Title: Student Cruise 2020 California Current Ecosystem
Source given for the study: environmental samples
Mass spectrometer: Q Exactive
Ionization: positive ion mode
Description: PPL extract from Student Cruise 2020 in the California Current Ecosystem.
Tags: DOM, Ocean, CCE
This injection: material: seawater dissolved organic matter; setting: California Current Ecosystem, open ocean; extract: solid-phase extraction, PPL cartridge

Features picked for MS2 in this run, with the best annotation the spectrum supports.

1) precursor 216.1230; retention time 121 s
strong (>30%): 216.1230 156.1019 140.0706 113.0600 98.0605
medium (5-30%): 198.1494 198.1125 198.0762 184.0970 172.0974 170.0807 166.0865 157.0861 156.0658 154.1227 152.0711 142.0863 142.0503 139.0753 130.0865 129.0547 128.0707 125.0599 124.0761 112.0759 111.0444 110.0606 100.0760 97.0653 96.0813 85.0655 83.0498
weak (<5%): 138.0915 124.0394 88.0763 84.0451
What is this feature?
Ion formula C10H18NO4+; adduct and structure open. (p = 1.00).
Peaks: 83.0498: C5H7O+ (C5H11NO3 lost); 84.0451: C4H6NO+ (C6H12O3 lost); 85.0655: C5H9O+ (C5H9NO3 lost); 88.0763: C4H10NO+ (C6H8O3 lost); 96.0813: C6H10N+ (C4H8O4 lost); 97.0653: C6H9O+ (C4H9NO3 lost); 98.0605: C5H8NO+ (C5H10O3 lost); 100.0760: C5H10NO+ (C5H8O3 lost); 110.0606: C6H8NO+ (C4H10O3 lost); 111.0444: C6H7O2+ (C4H11NO2 lost); 112.0759: C6H10NO+ (C4H8O3 lost); 113.0600: C6H9O2+ (C4H9NO2 lost); 124.0761: C7H10NO+ (C3H8O3 lost); 125.0599: C7H9O2+ (C3H9NO2 lost); 128.0707: C6H10NO2+ (C4H8O2 lost); 129.0547: C6H9O3+ (C4H9NO lost); 130.0865: C6H12NO2+ (C4H6O2 lost); 138.0915: C8H12NO+ (C2H6O3 lost); 139.0753: C8H11O2+ (C2H7NO2 lost); 140.0706: C7H10NO2+ (C3H8O2 lost); 142.0503: C6H8NO3+ (C4H10O lost); 142.0863: C7H12NO2+ (C3H6O2 lost); 152.0711: C8H10NO2+ (C2H8O2 lost); 154.1227: C9H16NO+ (CH2O3 lost); 156.0658: C7H10NO3+ (C3H8O lost); 156.1019: C8H14NO2+ (C2H4O2 lost); 157.0861: C8H13O3+ (C2H5NO lost); 166.0865: C9H12NO2+ (CH6O2 lost); 170.0807: C8H12NO3+ (C2H6O lost); 172.0974: C8H14NO3+ (C2H4O lost); 184.0970: C9H14NO3+ (CH4O lost); 198.1125: C10H16NO3+ (H2O lost); 216.1230: C10H18NO4+ (precursor)

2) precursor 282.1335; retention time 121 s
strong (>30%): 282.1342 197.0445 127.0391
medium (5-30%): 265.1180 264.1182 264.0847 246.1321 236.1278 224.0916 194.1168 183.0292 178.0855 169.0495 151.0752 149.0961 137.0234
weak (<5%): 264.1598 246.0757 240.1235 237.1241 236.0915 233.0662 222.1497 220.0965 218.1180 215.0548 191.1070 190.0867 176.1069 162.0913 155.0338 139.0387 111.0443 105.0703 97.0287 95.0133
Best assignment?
Ion formula C14H20NO5+; adduct and structure open. (p = 1.00).
Peaks: 127.0391: C6H7O3+ (C8H13NO2 lost); 137.0234: C7H5O3+ (C7H15NO2 lost); 149.0961: C10H13O+ (C4H7NO4 lost); 151.0752: C9H11O2+ (C5H9NO3 lost); 169.0495: C8H9O4+ (C6H11NO lost); 183.0292: C8H7O5+ (C6H13N lost); 197.0445: C9H9O5+ (C5H11N lost); 224.0916: C11H14NO4+ (C3H6O lost); 282.1342: C14H20NO5+ (precursor)

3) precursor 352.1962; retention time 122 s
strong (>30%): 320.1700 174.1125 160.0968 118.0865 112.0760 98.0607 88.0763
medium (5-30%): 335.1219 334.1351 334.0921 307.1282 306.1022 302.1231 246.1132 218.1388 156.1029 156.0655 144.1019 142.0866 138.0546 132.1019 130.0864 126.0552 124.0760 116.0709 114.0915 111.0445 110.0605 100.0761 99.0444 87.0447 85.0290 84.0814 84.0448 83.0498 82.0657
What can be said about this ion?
Ion C15H30NO8+, likely [M+H]+ of C15H29NO8; structure open. Likely class: Organooxygen compounds. (p = 0.97).
Peaks: 82.0657: C5H8N+; 83.0498: C5H7O+; 84.0448: C4H6NO+; 84.0814: C5H10N+; 85.0290: C4H5O2+; 87.0447: C4H7O2+; 88.0763: C4H10NO+; 98.0607: C5H8NO+; 99.0444: C5H7O2+; 100.0761: C5H10NO+; 110.0605: C6H8NO+; 111.0445: C6H7O2+; 112.0760: C6H10NO+; 114.0915: C6H12NO+; 116.0709: C5H10NO2+; 118.0865: C5H12NO2+; 124.0760: C7H10NO+; 126.0552: C6H8NO2+; 130.0864: C6H12NO2+; 132.1019: C6H14NO2+; 138.0546: C7H8NO2+; 142.0866: C7H12NO2+; 144.1019: C7H14NO2+; 156.0655: C7H10NO3+ (C8H20O5 lost); 156.1029: C8H14NO2+ (C7H16O6 lost); 160.0968: C7H14NO3+ (C8H16O5 lost); 174.1125: C8H16NO3+ (C7H14O5 lost); 218.1388: C10H20NO4+ (C5H10O4 lost)

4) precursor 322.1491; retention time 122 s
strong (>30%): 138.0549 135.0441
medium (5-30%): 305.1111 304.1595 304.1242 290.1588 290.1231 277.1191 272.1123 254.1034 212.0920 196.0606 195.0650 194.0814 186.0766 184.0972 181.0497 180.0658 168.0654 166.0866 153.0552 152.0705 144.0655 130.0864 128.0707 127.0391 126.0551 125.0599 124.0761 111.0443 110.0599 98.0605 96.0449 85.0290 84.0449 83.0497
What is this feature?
Ion C13H24NO8+, likely [M+H]+ of C13H23NO8; structure open. Likely class: Organooxygen compounds. (p = 0.97).
Peaks: 83.0497: C5H7O+; 84.0449: C4H6NO+; 85.0290: C4H5O2+; 96.0449: C5H6NO+; 98.0605: C5H8NO+; 110.0599: C6H8NO+; 111.0443: C6H7O2+; 124.0761: C7H10NO+ (C6H14O7 lost); 125.0599: C7H9O2+ (C6H15NO6 lost); 126.0551: C6H8NO2+ (C7H16O6 lost); 127.0391: C6H7O3+ (C7H17NO5 lost); 128.0707: C6H10NO2+ (C7H14O6 lost); 130.0864: C6H12NO2+ (C7H12O6 lost); 135.0441: C8H7O2+ (C5H17NO6 lost); 138.0549: C7H8NO2+ (C6H16O6 lost); 144.0655: C6H10NO3+ (C7H14O5 lost); 152.0705: C8H10NO2+ (C5H14O6 lost); 153.0552: C8H9O3+ (C5H15NO5 lost); 166.0866: C9H12NO2+ (C4H12O6 lost); 168.0654: C8H10NO3+ (C5H14O5 lost); 184.0972: C9H14NO3+ (C4H10O5 lost); 186.0766: C8H12NO4+ (C5H12O4 lost); 194.0814: C10H12NO3+ (C3H12O5 lost); 195.0650: C10H11O4+ (C3H13NO4 lost); 212.0920: C10H14NO4+ (C3H10O4 lost); 254.1034: C12H16NO5+ (CH8O3 lost)

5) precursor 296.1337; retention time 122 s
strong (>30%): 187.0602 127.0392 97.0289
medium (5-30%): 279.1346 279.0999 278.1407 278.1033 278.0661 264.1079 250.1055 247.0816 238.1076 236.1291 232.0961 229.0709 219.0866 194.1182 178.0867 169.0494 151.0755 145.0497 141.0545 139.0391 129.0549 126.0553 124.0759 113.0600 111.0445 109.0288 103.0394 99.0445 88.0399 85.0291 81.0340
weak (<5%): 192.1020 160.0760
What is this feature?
Ion C11H22NO8+, likely [M+NH4]+ of C11H18O8; structure open. (p = 0.96).
Peaks: 81.0340: C5H5O+; 85.0291: C4H5O2+; 97.0289: C5H5O2+ (C6H17NO6 lost); 99.0445: C5H7O2+ (C6H15NO6 lost); 103.0394: C4H7O3+ (C7H15NO5 lost); 109.0288: C6H5O2+ (C5H17NO6 lost); 111.0445: C6H7O2+ (C5H15NO6 lost); 113.0600: C6H9O2+ (C5H13NO6 lost); 127.0392: C6H7O3+ (C5H15NO5 lost); 129.0549: C6H9O3+ (C5H13NO5 lost); 139.0391: C7H7O3+ (C4H15NO5 lost); 141.0545: C7H9O3+ (C4H13NO5 lost); 145.0497: C6H9O4+ (C5H13NO4 lost); 151.0755: C9H11O2+ (C2H11NO6 lost); 160.0760: C10H10NO+ (CH12O7 lost); 169.0494: C8H9O4+ (C3H13NO4 lost); 178.0867: C10H12NO2+ (CH10O6 lost); 187.0602: C8H11O5+ (C3H11NO3 lost); 219.0866: C9H15O6+ (C2H7NO2 lost); 229.0709: C10H13O6+ (CH9NO2 lost); 247.0816: C10H15O7+ (CH7NO lost); 264.1079: C10H18NO7+ (CH4O lost)

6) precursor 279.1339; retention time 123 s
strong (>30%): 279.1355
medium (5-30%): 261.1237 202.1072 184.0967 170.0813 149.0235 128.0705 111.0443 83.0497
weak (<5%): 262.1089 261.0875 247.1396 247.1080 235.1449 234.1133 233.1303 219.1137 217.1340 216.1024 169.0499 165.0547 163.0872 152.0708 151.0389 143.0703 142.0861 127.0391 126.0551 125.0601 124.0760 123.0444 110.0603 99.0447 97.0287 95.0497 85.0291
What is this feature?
Ion formula C14H19N2O4+; adduct and structure open. (p = 0.91).
Peaks: 83.0497: C5H7O+ (C9H12N2O3 lost); 85.0291: C4H5O2+ (C10H14N2O2 lost); 95.0497: C6H7O+ (C8H12N2O3 lost); 97.0287: C5H5O2+ (C9H14N2O2 lost); 99.0447: C5H7O2+ (C9H12N2O2 lost); 110.0603: C6H8NO+ (C8H11NO3 lost); 111.0443: C6H7O2+ (C8H12N2O2 lost); 123.0444: C7H7O2+ (C7H12N2O2 lost); 124.0760: C7H10NO+ (C7H9NO3 lost); 125.0601: C7H9O2+ (C7H10N2O2 lost); 126.0551: C6H8NO2+ (C8H11NO2 lost); 127.0391: C6H7O3+ (C8H12N2O lost); 128.0705: C6H10NO2+ (C8H9NO2 lost); 142.0861: C7H12NO2+ (C7H7NO2 lost); 143.0703: C7H11O3+ (C7H8N2O lost); 149.0235: C8H5O3+ (C6H14N2O lost); 151.0389: C8H7O3+ (C6H12N2O lost); 152.0708: C8H10NO2+ (C6H9NO2 lost); 163.0872: C9H11N2O+ (C5H8O3 lost); 165.0547: C9H9O3+ (C5H10N2O lost); 169.0499: C8H9O4+ (C6H10N2 lost); 170.0813: C8H12NO3+ (C6H7NO lost); 184.0967: C9H14NO3+ (C5H5NO lost); 202.1072: C9H16NO4+ (C5H3N lost); 216.1024: C13H14NO2+ (CH5NO2 lost); 217.1340: C13H17N2O+ (CH2O3 lost); 219.1137: C12H15N2O2+ (C2H4O2 lost); 234.1133: C13H16NO3+ (CH3NO lost); 235.1449: C13H19N2O2+ (CO2 lost); 247.1080: C13H15N2O3+ (CH4O lost); 261.1237: C14H17N2O3+ (H2O lost); 262.1089: C14H16NO4+ (NH3 lost); 279.1355: C14H19N2O4+ (precursor)

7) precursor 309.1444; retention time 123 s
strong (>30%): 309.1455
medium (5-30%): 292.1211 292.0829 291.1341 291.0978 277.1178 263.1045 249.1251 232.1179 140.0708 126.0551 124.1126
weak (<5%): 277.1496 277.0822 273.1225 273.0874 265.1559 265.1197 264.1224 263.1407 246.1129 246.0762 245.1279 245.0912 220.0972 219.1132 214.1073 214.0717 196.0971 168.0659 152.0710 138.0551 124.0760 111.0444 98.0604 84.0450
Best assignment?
Ion formula C15H21N2O5+; adduct and structure open. (p = 0.99).
Peaks: 84.0450: C4H6NO+; 98.0604: C5H8NO+; 111.0444: C6H7O2+ (C9H14N2O3 lost); 124.0760: C7H10NO+ (C8H11NO4 lost); 124.1126: C8H14N+ (C7H7NO5 lost); 126.0551: C6H8NO2+ (C9H13NO3 lost); 138.0551: C7H8NO2+ (C8H13NO3 lost); 140.0708: C7H10NO2+ (C8H11NO3 lost); 152.0710: C8H10NO2+ (C7H11NO3 lost); 168.0659: C8H10NO3+ (C7H11NO2 lost); 196.0971: C10H14NO3+ (C5H7NO2 lost); 214.0717: C9H12NO5+ (C6H9N lost); 214.1073: C10H16NO4+ (C5H5NO lost); 219.1132: C12H15N2O2+ (C3H6O3 lost); 220.0972: C12H14NO3+ (C3H7NO2 lost); 232.1179: C10H18NO5+ (C5H3N lost); 246.0762: C13H12NO4+ (C2H9NO lost); 246.1129: C14H16NO3+ (CH5NO2 lost); 263.1407: C14H19N2O3+ (CH2O2 lost); 265.1197: C13H17N2O4+ (C2H4O lost); 265.1559: C14H21N2O3+ (CO2 lost); 291.1341: C15H19N2O4+ (H2O lost); 309.1455: C15H21N2O5+ (precursor)

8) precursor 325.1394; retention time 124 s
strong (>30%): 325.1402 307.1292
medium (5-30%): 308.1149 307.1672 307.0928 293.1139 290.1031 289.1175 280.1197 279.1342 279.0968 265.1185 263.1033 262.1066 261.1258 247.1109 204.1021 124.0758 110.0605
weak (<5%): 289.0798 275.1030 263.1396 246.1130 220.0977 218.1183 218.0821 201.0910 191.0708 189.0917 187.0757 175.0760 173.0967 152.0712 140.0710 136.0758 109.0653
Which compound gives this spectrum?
Ion formula C15H21N2O6+; adduct and structure open. (p = 0.99).
Peaks: 109.0653: C7H9O+; 110.0605: C6H8NO+; 124.0758: C7H10NO+; 136.0758: C8H10NO+ (C7H11NO5 lost); 140.0710: C7H10NO2+ (C8H11NO4 lost); 152.0712: C8H10NO2+ (C7H11NO4 lost); 173.0967: C12H13O+ (C3H8N2O5 lost); 175.0760: C11H11O2+ (C4H10N2O4 lost); 187.0757: C12H11O2+ (C3H10N2O4 lost); 189.0917: C12H13O2+ (C3H8N2O4 lost); 191.0708: C11H11O3+ (C4H10N2O3 lost); 201.0910: C13H13O2+ (C2H8N2O4 lost); 204.1021: C12H14NO2+ (C3H7NO4 lost); 218.0821: C12H12NO3+ (C3H9NO3 lost); 218.1183: C13H16NO2+ (C2H5NO4 lost); 220.0977: C12H14NO3+ (C3H7NO3 lost); 246.1130: C14H16NO3+ (CH5NO3 lost); 263.1033: C13H15N2O4+ (C2H6O2 lost); 263.1396: C14H19N2O3+ (CH2O3 lost); 265.1185: C13H17N2O4+ (C2H4O2 lost); 275.1030: C14H15N2O4+ (CH6O2 lost); 279.1342: C14H19N2O4+ (CH2O2 lost); 280.1197: C14H18NO5+ (CH3NO lost); 290.1031: C15H16NO5+ (H2O + NH3 lost); 293.1139: C14H17N2O5+ (CH4O lost); 307.1292: C15H19N2O5+ (H2O lost); 308.1149: C15H18NO6+ (NH3 lost); 325.1402: C15H21N2O6+ (precursor)
